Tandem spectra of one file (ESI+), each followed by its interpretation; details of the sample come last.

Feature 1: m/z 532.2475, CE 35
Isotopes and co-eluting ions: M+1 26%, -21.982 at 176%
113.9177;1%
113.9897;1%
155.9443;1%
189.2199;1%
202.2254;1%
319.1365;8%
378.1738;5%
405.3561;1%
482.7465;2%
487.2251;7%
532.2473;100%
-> No confident match or formula. RT 10.6 min.

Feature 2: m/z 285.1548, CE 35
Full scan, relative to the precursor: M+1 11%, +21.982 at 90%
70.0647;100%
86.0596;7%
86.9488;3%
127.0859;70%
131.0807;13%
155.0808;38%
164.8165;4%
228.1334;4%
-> Composition C12H21N4O4+; not identified further. Class: Carboxylic acids and derivatives. May be an in-source fragment. RT 10.4 min.
Fragment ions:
m/z 70.0647 C4H8N+
m/z 86.0596 C4H8NO+
m/z 127.0859 C6H11N2O+
m/z 131.0807 C5H11N2O2+
m/z 155.0808 C7H11N2O2+
m/z 228.1334 C10H18N3O3+ (loss of C2H3NO)

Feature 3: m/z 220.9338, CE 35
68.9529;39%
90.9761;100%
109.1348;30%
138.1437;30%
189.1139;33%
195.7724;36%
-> Unassigned. RT 10.8 min.

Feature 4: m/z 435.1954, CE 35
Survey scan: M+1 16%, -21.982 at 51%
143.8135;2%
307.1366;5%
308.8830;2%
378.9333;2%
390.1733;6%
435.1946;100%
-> Unassigned. RT 10.7 min.

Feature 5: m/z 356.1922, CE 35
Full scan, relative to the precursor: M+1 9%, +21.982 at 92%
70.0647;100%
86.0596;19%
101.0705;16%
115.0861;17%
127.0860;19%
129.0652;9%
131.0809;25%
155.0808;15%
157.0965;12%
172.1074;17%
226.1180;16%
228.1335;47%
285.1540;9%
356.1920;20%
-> Likely formula C15H25N5O5 ([M+H]+, ion C15H26N5O5+). RT 10.6 min.
Fragment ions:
m/z 70.0647 C4H8N+
m/z 86.0596 C4H8NO+
m/z 101.0705 C4H9N2O+
m/z 115.0861 C5H11N2O+
m/z 127.0860 C6H11N2O+
m/z 129.0652 C5H9N2O2+
m/z 131.0809 C5H11N2O2+
m/z 155.0808 C7H11N2O2+
m/z 157.0965 C7H13N2O2+
m/z 172.1074 C7H14N3O2+
m/z 226.1180 C10H16N3O3+
m/z 228.1335 C10H18N3O3+
m/z 285.1540 C12H21N4O4+ (loss of C3H5NO)
m/z 356.1920 C15H26N5O5+ (precursor)

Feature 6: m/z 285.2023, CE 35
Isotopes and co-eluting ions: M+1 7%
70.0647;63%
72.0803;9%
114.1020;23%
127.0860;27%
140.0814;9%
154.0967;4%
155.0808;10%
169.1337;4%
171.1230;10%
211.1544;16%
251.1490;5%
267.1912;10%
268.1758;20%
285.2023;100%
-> Likely formula C12H24N6O2 ([M+H]+, ion C12H25N6O2+). Class: Carboxylic acids and derivatives. RT 11.0 min.
Fragment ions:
m/z 70.0647 C4H8N+
m/z 72.0803 C4H10N+
m/z 114.1020 C5H12N3+
m/z 127.0860 C6H11N2O+
m/z 140.0814 C6H10N3O+
m/z 154.0967 C7H12N3O+
m/z 155.0808 C7H11N2O2+
m/z 169.1337 C9H17N2O+
m/z 171.1230 C7H15N4O+
m/z 211.1544 C10H19N4O+ (loss of C2H6N2O)
m/z 267.1912 C12H23N6O+ (loss of H2O)
m/z 268.1758 C12H22N5O2+ (loss of NH3)
m/z 285.2023 C12H25N6O2+ (precursor)
Possible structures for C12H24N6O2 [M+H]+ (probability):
22% N=C(N)NCCCCNC(=O)C1CCCN1C(=O)CN (in silico)
78% something else

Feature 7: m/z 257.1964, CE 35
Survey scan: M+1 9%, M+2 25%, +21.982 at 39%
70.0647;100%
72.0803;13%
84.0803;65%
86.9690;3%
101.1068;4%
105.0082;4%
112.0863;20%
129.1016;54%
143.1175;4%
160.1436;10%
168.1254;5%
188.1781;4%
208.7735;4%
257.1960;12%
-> Composition C12H25N4O2+; not identified further. RT 10.9 min.
Fragment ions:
m/z 70.0647 C4H8N+
m/z 72.0803 C4H10N+
m/z 84.0803 C5H10N+
m/z 112.0863 C5H10N3+
m/z 129.1016 C6H13N2O+
m/z 160.1436 C7H18N3O+ (loss of C5H7NO)
m/z 257.1960 C12H25N4O2+ (precursor)

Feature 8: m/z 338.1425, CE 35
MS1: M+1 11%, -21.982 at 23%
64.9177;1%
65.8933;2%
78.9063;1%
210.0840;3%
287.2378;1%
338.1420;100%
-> No annotation. RT 10.9 min.

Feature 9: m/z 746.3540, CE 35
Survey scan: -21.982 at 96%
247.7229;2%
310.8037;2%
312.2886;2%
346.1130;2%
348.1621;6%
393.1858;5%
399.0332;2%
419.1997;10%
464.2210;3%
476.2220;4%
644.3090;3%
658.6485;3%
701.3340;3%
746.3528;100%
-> Unassigned. RT 10.4 min.

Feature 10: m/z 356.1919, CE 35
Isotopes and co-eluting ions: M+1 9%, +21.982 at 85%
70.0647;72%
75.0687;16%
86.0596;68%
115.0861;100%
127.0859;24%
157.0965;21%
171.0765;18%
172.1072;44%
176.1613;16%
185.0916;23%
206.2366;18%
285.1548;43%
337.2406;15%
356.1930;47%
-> Likely formula C15H25N5O5 ([M+H]+, ion C15H26N5O5+). RT 10.5 min.
Fragment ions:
m/z 70.0647 C4H8N+
m/z 86.0596 C4H8NO+
m/z 115.0861 C5H11N2O+
m/z 127.0859 C6H11N2O+
m/z 157.0965 C7H13N2O2+
m/z 171.0765 C7H11N2O3+
m/z 172.1072 C7H14N3O2+
m/z 185.0916 C8H13N2O3+
m/z 285.1548 C12H21N4O4+ (loss of C3H5NO)
m/z 356.1930 C15H26N5O5+ (precursor)

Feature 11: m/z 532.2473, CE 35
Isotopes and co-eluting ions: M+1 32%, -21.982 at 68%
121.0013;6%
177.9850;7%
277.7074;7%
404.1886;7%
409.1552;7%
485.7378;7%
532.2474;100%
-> Unassigned. RT 10.9 min.

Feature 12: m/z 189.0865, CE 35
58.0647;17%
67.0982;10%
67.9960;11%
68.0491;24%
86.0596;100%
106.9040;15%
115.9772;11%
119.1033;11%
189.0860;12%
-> Likely formula C7H12N2O4 ([M+H]+, ion C7H13N2O4+). RT 10.5 min.
Fragment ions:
m/z 58.0647 C3H8N+
m/z 68.0491 C4H6N+
m/z 86.0596 C4H8NO+
m/z 189.0860 C7H13N2O4+ (precursor)
Possible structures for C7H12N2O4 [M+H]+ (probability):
46% O=C(O)CNC(=O)C1CC(O)CN1
54% something else

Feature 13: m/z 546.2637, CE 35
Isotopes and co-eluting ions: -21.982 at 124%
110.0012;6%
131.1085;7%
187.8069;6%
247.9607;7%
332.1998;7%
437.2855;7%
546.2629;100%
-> No confident match or formula. RT 10.5 min.

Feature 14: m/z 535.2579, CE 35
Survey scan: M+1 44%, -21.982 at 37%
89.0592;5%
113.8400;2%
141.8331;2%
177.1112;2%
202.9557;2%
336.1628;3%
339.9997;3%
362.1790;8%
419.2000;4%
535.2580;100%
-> No confident match or formula. RT 10.4 min.

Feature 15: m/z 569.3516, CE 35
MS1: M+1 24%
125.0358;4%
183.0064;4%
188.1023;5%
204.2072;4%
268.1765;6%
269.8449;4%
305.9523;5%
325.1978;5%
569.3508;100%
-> Not annotated. RT 10.8 min.

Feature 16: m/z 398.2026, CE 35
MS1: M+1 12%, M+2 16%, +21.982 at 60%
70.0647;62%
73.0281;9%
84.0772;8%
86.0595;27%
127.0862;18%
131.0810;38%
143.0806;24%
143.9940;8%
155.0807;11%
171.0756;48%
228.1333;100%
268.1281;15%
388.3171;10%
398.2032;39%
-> Likely formula C17H27N5O6 ([M+H]+, ion C17H28N5O6+). RT 10.6 min.
Fragment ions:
m/z 70.0647 C4H8N+
m/z 73.0281 C3H5O2+
m/z 86.0595 C4H8NO+
m/z 127.0862 C6H11N2O+
m/z 131.0810 C5H11N2O2+
m/z 143.0806 C6H11N2O2+
m/z 155.0807 C7H11N2O2+
m/z 171.0756 C7H11N2O3+
m/z 228.1333 C10H18N3O3+
m/z 268.1281 C12H18N3O4+
m/z 398.2032 C17H28N5O6+ (precursor)

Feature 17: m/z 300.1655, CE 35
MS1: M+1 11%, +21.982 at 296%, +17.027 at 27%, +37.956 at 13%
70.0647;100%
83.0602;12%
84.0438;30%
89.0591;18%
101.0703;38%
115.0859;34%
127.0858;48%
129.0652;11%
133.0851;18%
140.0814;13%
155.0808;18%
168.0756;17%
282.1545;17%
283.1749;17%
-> Likely formula C12H21N5O4 ([M+H]+, ion C12H22N5O4+). RT 10.4 min.
Fragment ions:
m/z 70.0647 C4H8N+
m/z 83.0602 C4H7N2+
m/z 84.0438 C4H6NO+
m/z 89.0591 C4H9O2+
m/z 101.0703 C4H9N2O+
m/z 115.0859 C5H11N2O+
m/z 127.0858 C6H11N2O+
m/z 129.0652 C5H9N2O2+
m/z 133.0851 C6H13O3+
m/z 140.0814 C6H10N3O+
m/z 155.0808 C7H11N2O2+
m/z 168.0756 C7H10N3O2+
m/z 282.1545 C12H20N5O3+ (loss of H2O)
Possible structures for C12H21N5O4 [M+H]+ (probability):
14% NC(=O)CCC(N)C(=O)NCC(=O)N1CCCC1C(N)=O (in silico)
3% NCC(=O)NC(CCC(N)=O)C(=O)N1CCCC1C(N)=O (in silico)
83% something else

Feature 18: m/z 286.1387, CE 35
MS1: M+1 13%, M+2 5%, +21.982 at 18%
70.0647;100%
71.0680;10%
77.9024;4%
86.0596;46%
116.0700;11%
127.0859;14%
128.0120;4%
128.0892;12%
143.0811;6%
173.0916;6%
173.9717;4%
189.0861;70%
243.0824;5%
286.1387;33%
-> Composition C12H20N3O5+; not identified further. RT 10.4 min.
Fragment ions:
m/z 70.0647 C4H8N+
m/z 86.0596 C4H8NO+
m/z 116.0700 C5H10NO2+
m/z 127.0859 C6H11N2O+
m/z 143.0811 C6H11N2O2+
m/z 173.0916 C7H13N2O3+
m/z 189.0861 C7H13N2O4+ (loss of C5H7NO)
m/z 286.1387 C12H20N3O5+ (precursor)

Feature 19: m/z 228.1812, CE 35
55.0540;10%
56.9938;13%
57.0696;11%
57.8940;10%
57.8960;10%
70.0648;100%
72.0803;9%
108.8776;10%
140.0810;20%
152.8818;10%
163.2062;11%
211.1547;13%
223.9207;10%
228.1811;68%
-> Likely formula C10H21N5O ([M+H]+, ion C10H22N5O+). RT 10.4 min.
Fragment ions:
m/z 55.0540 C4H7+
m/z 57.0696 C4H9+
m/z 70.0648 C4H8N+
m/z 72.0803 C4H10N+
m/z 140.0810 C6H10N3O+ (loss of C4H12N2)
m/z 211.1547 C10H19N4O+ (loss of NH3)
m/z 228.1811 C10H22N5O+ (precursor)
Possible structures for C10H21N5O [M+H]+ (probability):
16% N=C(N)NCCCCNC(=O)C1CCCN1 (in silico)
84% something else

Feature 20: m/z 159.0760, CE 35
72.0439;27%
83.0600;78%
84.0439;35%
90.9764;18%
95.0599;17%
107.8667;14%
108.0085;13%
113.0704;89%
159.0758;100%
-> C6H10N2O3, seen as [M+H]+; assigned to 5-hydroxyectoine, CC1=NC(C(=O)O)C(O)CN1. RT 10.5 min.
Fragment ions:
m/z 72.0439 C3H6NO+ (loss of C3H5NO2)
m/z 83.0600 C4H7N2+ (loss of C2H4O3)
m/z 84.0439 C4H6NO+ (loss of C2H5NO2)
m/z 95.0599 C5H7N2+ (loss of CH2O2 + H2O)
m/z 113.0704 C5H9N2O+ (loss of CH2O2)
m/z 159.0758 C6H11N2O3+ (precursor)
Possible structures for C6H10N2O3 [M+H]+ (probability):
90% 5-hydroxyectoine, CC1=NC(C(=O)O)C(O)CN1
10% something else

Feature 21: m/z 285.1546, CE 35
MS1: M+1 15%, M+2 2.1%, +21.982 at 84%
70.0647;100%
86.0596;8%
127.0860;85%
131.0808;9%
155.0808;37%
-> Composition C12H21N4O4+; not identified further. May be an in-source fragment. RT 10.4 min.
Fragment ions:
m/z 70.0647 C4H8N+
m/z 86.0596 C4H8NO+
m/z 127.0860 C6H11N2O+
m/z 131.0808 C5H11N2O2+
m/z 155.0808 C7H11N2O2+

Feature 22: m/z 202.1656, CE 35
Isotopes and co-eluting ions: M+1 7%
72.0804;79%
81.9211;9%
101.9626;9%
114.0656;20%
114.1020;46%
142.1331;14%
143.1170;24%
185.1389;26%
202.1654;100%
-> Likely formula C8H19N5O ([M+H]+, ion C8H20N5O+). RT 10.8 min.
Fragment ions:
m/z 72.0804 C4H10N+
m/z 114.0656 C4H8N3O+ (loss of C4H12N2)
m/z 114.1020 C5H12N3+ (loss of C3H8N2O)
m/z 142.1331 C7H16N3+ (loss of CH4N2O)
m/z 143.1170 C7H15N2O+ (loss of CH5N3)
m/z 185.1389 C8H17N4O+ (loss of NH3)
m/z 202.1654 C8H20N5O+ (precursor)
Possible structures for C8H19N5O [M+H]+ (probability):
6% N=C(N)NCCCCNC(=O)CCN (in silico)
4% 2-amino-N-[4-(diaminomethylideneamino)butyl]propanamide, CC(N)C(=O)NCCCCN=C(N)N (in silico)
4% CNCC(=O)NCCCCNC(=N)N (in silico)
86% something else

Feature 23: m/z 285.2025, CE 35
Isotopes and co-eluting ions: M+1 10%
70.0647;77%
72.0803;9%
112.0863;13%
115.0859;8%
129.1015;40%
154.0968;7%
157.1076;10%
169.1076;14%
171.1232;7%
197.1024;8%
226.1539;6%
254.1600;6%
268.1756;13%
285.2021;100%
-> Likely formula C12H24N6O2 ([M+H]+, ion C12H25N6O2+). Class: Carboxylic acids and derivatives. RT 10.7 min.
Fragment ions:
m/z 70.0647 C4H8N+
m/z 72.0803 C4H10N+
m/z 112.0863 C5H10N3+
m/z 115.0859 C5H11N2O+
m/z 129.1015 C6H13N2O+
m/z 154.0968 C7H12N3O+
m/z 157.1076 C6H13N4O+
m/z 169.1076 C7H13N4O+
m/z 171.1232 C7H15N4O+
m/z 197.1024 C8H13N4O2+ (loss of C4H12N2)
m/z 226.1539 C11H20N3O2+ (loss of CH5N3)
m/z 254.1600 C11H20N5O2+ (loss of CH5N)
m/z 268.1756 C12H22N5O2+ (loss of NH3)
m/z 285.2021 C12H25N6O2+ (precursor)
Possible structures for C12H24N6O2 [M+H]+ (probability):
22% NC(N)=NCCCC(N)C(=O)NCC(=O)N1CCCC1 (in silico)
78% something else

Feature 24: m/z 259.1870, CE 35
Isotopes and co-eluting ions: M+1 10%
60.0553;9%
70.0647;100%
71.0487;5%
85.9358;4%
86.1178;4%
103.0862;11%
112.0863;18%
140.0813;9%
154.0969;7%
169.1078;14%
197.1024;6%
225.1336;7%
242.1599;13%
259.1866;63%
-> Likely formula C10H22N6O2 ([M+H]+, ion C10H23N6O2+). RT 11.0 min.
Fragment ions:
m/z 70.0647 C4H8N+
m/z 71.0487 C4H7O+
m/z 103.0862 C4H11N2O+
m/z 112.0863 C5H10N3+
m/z 140.0813 C6H10N3O+
m/z 154.0969 C7H12N3O+
m/z 169.1078 C7H13N4O+ (loss of C3H10N2O)
m/z 242.1599 C10H20N5O2+ (loss of NH3)
m/z 259.1866 C10H23N6O2+ (precursor)
Possible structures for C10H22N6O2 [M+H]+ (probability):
10% CCNC(=O)CNC(=O)C(N)CCCN=C(N)N (in silico)
90% something else

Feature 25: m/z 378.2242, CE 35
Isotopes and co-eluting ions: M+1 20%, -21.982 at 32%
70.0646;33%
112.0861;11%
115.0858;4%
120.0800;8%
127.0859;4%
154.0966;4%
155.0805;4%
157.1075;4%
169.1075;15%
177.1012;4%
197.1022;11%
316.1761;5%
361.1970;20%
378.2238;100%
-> Likely formula C17H27N7O3 ([M+H]+, ion C17H28N7O3+). RT 10.6 min.
Fragment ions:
m/z 70.0646 C4H8N+
m/z 112.0861 C5H10N3+
m/z 115.0858 C5H11N2O+
m/z 120.0800 C8H10N+
m/z 127.0859 C6H11N2O+
m/z 154.0966 C7H12N3O+
m/z 155.0805 C7H11N2O2+
m/z 157.1075 C6H13N4O+
m/z 169.1075 C7H13N4O+
m/z 177.1012 C10H13N2O+
m/z 197.1022 C8H13N4O2+
m/z 316.1761 C16H22N5O2+ (loss of CH6N2O)
m/z 361.1970 C17H25N6O3+ (loss of NH3)
m/z 378.2238 C17H28N7O3+ (precursor)
Possible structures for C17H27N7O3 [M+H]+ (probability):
14% N=C(N)NCCCC(N)C(=O)NCC(=O)NC(Cc1ccccc1)C(N)=O (in silico)
86% something else

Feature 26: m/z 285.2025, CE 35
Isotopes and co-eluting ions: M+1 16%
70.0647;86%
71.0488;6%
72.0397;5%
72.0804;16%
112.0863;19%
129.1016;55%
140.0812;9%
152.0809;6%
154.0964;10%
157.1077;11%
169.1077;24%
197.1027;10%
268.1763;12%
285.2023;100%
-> Likely formula C12H24N6O2 ([M+H]+, ion C12H25N6O2+). RT 10.8 min.
Fragment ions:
m/z 70.0647 C4H8N+
m/z 71.0488 C4H7O+
m/z 72.0804 C4H10N+
m/z 112.0863 C5H10N3+
m/z 129.1016 C6H13N2O+
m/z 140.0812 C6H10N3O+
m/z 152.0809 C7H10N3O+
m/z 154.0964 C7H12N3O+
m/z 157.1077 C6H13N4O+
m/z 169.1077 C7H13N4O+
m/z 197.1027 C8H13N4O2+ (loss of C4H12N2)
m/z 268.1763 C12H22N5O2+ (loss of NH3)
m/z 285.2023 C12H25N6O2+ (precursor)
Possible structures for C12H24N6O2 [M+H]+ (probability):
22% NC(N)=NCCCC(N)C(=O)NCC(=O)N1CCCC1 (in silico)
78% something else

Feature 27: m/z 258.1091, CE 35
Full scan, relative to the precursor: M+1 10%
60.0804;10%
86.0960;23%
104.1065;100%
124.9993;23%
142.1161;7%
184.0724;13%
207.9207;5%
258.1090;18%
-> [M]+ of Glycero-3-phosphocholine (C8H21NO6P); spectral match. C[N+](C)(C)CCOP(=O)(O)OCC(O)CO. RT 10.7 min.
Fragment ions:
m/z 60.0804 C3H10N+
m/z 86.0960 C5H12N+
m/z 104.1065 C5H14NO+
m/z 124.9993 C2H6O4P+
m/z 184.0724 C5H15NO4P+ (loss of C3H6O2)
m/z 258.1090 C8H21NO6P+ (precursor)

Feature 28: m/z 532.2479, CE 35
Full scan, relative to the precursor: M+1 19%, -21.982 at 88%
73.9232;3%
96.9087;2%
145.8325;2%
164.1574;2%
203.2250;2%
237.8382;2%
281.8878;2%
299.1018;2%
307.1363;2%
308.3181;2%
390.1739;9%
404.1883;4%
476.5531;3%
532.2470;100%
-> No confident match or formula. RT 10.8 min.

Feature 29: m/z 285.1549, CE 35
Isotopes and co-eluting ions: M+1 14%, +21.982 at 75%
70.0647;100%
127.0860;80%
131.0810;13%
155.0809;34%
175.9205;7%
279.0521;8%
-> Likely formula C12H20N4O4 ([M+H]+, ion C12H21N4O4+). RT 10.5 min.
Fragment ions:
m/z 70.0647 C4H8N+
m/z 127.0860 C6H11N2O+
m/z 131.0810 C5H11N2O2+
m/z 155.0809 C7H11N2O2+
Possible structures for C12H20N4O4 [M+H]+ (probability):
14% NCC(=O)N1CCCC1C(=O)N1CC(O)CC1C(N)=O (in silico)
86% something else

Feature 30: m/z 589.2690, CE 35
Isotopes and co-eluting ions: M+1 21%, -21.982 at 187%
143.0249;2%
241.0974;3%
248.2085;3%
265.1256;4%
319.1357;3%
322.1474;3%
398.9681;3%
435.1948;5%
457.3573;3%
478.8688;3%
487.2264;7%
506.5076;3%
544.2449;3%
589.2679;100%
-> No confident match or formula. RT 10.8 min.

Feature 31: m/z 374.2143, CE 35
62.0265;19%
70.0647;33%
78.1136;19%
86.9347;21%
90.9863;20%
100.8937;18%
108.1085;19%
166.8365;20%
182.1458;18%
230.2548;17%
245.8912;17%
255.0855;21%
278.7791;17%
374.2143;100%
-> Unassigned. RT 10.8 min.

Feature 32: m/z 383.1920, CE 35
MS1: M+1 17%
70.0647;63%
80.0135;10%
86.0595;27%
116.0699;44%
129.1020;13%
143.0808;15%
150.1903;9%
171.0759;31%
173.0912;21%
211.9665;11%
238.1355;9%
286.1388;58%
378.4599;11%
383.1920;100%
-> Likely formula C17H26N4O6 ([M+H]+, ion C17H27N4O6+). RT 10.4 min.
Fragment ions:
m/z 70.0647 C4H8N+
m/z 80.0135 C4H2NO+
m/z 86.0595 C4H8NO+
m/z 116.0699 C5H10NO2+
m/z 129.1020 C6H13N2O+
m/z 143.0808 C6H11N2O2+
m/z 171.0759 C7H11N2O3+
m/z 173.0912 C7H13N2O3+
m/z 286.1388 C12H20N3O5+ (loss of C5H7NO)
m/z 383.1920 C17H27N4O6+ (precursor)
Possible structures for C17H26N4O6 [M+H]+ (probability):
20% O=C(O)C1CCCN1C(=O)CNC(=O)C1CC(O)CN1C(=O)C1CCCN1 (in silico)
80% something else

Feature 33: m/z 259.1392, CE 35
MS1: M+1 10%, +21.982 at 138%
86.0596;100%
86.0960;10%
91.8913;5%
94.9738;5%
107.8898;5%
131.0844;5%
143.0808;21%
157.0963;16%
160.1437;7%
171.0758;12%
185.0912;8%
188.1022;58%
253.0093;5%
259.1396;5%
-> Likely formula C10H18N4O4 ([M+H]+, ion C10H19N4O4+). Class: Carboxylic acids and derivatives. RT 10.6 min.
Fragment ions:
m/z 86.0596 C4H8NO+
m/z 86.0960 C5H12N+
m/z 143.0808 C6H11N2O2+
m/z 157.0963 C7H13N2O2+
m/z 160.1437 C7H18N3O+ (loss of C3HNO3)
m/z 171.0758 C7H11N2O3+ (loss of C3H8N2O)
m/z 185.0912 C8H13N2O3+ (loss of C2H6N2O)
m/z 188.1022 C7H14N3O3+ (loss of C3H5NO)
m/z 259.1396 C10H19N4O4+ (precursor)
Possible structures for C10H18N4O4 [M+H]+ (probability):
23% CC(N)C(=O)N1CC(O)CC1C(=O)NCC(N)=O (in silico)
77% something else

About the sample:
Species: Homo sapiens
Instrument: Obitrap ID-X Tribrid
Study design: Human tibial bone from four body donors was sampled fresh and again after skeletonisation outdoors at several post-mortem intervals. Metabolomics and lipidomics were run to find markers that separate fresh from decomposed bone and estimate the post-mortem interval.
Material: tibial bone
Time: 834 days post-mortem
Clinical group: deceased body donor
Method: HILIC, positive ESI, metabolomics
Decomposition stage: Skeletonised
Study: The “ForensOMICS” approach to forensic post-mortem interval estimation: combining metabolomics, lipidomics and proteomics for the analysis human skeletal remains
